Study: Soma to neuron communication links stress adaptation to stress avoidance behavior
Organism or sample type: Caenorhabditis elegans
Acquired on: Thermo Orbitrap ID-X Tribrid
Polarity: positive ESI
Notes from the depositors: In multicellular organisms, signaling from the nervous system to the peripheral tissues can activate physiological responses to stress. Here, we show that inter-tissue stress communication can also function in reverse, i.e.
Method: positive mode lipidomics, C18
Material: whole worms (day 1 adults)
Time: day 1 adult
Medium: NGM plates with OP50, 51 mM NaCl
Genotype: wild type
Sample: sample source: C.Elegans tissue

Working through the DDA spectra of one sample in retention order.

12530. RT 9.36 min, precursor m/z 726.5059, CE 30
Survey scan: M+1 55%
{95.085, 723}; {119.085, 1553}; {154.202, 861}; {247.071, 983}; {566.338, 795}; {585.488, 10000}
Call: phosphatidylethanolamine; PE 35:4; C40H72NO8P; [M+H]+.
Assigned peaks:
- 95.085 C7H11+
- 119.085 C9H11+
- 585.488 C38H65O4+

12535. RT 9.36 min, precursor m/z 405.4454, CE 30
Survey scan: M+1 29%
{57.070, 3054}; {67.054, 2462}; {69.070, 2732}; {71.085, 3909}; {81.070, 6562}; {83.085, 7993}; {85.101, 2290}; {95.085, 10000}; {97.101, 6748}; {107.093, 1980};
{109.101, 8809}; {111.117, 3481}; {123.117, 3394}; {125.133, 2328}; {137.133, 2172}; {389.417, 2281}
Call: Ion formula probably C29H57+. Confidence 0.88.
Assigned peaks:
- 57.070 C4H9+
- 67.054 C5H7+
- 69.070 C5H9+
- 71.085 C5H11+
- 81.070 C6H9+
- 83.085 C6H11+
- 85.101 C6H13+
- 95.085 C7H11+
- 97.101 C7H13+
- 109.101 C8H13+
- 111.117 C8H15+
- 123.117 C9H15+
- 125.133 C9H17+
- 137.133 C10H17+

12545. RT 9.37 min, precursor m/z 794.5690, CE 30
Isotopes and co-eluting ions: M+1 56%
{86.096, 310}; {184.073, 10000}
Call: C45H81NO8P+; most likely C45H80NO8P as [M+H]+. No structure assigned. Likely class: Glycerophospholipids. Confidence 1.00.
Assigned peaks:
- 184.073 C5H15NO4P+

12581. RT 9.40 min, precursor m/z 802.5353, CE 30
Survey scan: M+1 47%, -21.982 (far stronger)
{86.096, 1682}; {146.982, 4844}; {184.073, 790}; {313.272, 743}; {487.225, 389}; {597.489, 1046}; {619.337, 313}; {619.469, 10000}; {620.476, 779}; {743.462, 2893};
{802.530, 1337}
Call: C44H78NNaO8P+; most likely C44H78NO8P as [M+Na]+. No structure assigned. Likely class: Glycerophospholipids. Confidence 0.97.
Assigned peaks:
- 86.096 C5H12N+
- 146.982 C2H5NaO4P+
- 313.272 C19H37O3+
- 597.489 C42H63NO+•
- 620.476 C35H68NNaO4P+
- 743.462 C41H69NaO8P+ (loss of C3H9N)
- 802.530 C44H78NNaO8P+ (precursor)

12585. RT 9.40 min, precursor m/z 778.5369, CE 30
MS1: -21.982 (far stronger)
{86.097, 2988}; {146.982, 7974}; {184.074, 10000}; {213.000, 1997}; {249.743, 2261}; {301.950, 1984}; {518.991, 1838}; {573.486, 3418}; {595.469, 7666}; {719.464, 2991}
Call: The ion is C42H78NNaO8P+. Likely class: Glycerophospholipids. Confidence 0.97.
Assigned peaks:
- 86.097 C5H12N+
- 146.982 C2H5NaO4P+

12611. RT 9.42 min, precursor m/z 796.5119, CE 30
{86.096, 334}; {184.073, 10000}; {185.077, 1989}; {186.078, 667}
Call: The ion is C43H75NO10P+. Likely class: Glycerophospholipids. Confidence 0.98.
Structure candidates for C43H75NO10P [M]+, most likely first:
- CCCc1cc(C)c(CCCCCCCCC(=O)OCC(COP(=O)(O)OCC[N+](C)(C)C)OC(=O)CCCCCCCCc2oc(CCC)c(C)c2C)o1 (in silico) (0.06)
- CCCc1cc(C)c(CCCCCCCCC(=O)OC(COC(=O)CCCCCCCCc2oc(CCC)c(C)c2C)COP(=O)(O)OCC[N+](C)(C)C)o1 (in silico) (0.05)
- none of these (0.89)
Assigned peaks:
- 184.073 C5H15NO4P+

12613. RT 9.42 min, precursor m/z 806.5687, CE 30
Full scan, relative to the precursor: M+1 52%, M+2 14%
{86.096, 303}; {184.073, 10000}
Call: [M+H]+ of PC 38:6, C46H80NO8P. Confidence 0.96.
Assigned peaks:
- 184.073 C5H15NO4P+

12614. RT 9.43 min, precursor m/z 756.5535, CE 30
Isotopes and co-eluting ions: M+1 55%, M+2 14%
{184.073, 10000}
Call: C42H79NO8P+; most likely C42H78NO8P as [M+H]+. No structure assigned. Likely class: Glycerophospholipids. Confidence 0.98.
Assigned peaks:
- 184.073 C5H15NO4P+

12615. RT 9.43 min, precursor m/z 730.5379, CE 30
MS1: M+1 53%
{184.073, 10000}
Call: The ion is C40H77NO8P+. Likely class: Glycerophospholipids. Confidence 1.00.
Assigned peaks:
- 184.073 C5H15NO4P+

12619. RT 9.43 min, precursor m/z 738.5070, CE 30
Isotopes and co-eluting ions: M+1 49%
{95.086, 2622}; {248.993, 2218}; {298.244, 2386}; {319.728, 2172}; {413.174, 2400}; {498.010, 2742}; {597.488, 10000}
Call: Fragments are those of a phosphatidylethanolamine. Mass fits PE 36:5, C41H72NO8P, as [M+H]+.
Assigned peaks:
- 95.086 C7H11+
- 248.993 C11H6O5P+
- 597.488 C39H65O4+

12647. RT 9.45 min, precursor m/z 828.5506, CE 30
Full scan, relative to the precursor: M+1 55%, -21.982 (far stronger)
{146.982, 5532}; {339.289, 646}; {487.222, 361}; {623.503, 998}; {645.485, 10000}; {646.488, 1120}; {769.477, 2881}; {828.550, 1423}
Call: C46H80NNaO8P+; most likely C46H80NO8P as [M+Na]+. No structure assigned. Likely class: Glycerophospholipids. Confidence 0.97.
Assigned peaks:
- 146.982 C2H5NaO4P+
- 339.289 C21H39O3+
- 623.503 C41H67O4+
- 769.477 C43H71NaO8P+ (loss of C3H9N)
- 828.550 C46H80NNaO8P+ (precursor)

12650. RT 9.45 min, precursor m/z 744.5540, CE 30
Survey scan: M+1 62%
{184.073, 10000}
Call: C41H79NO8P+; most likely C41H78NO8P as [M+H]+. No structure assigned. Likely class: Glycerophospholipids. Confidence 1.00.
Assigned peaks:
- 184.073 C5H15NO4P+
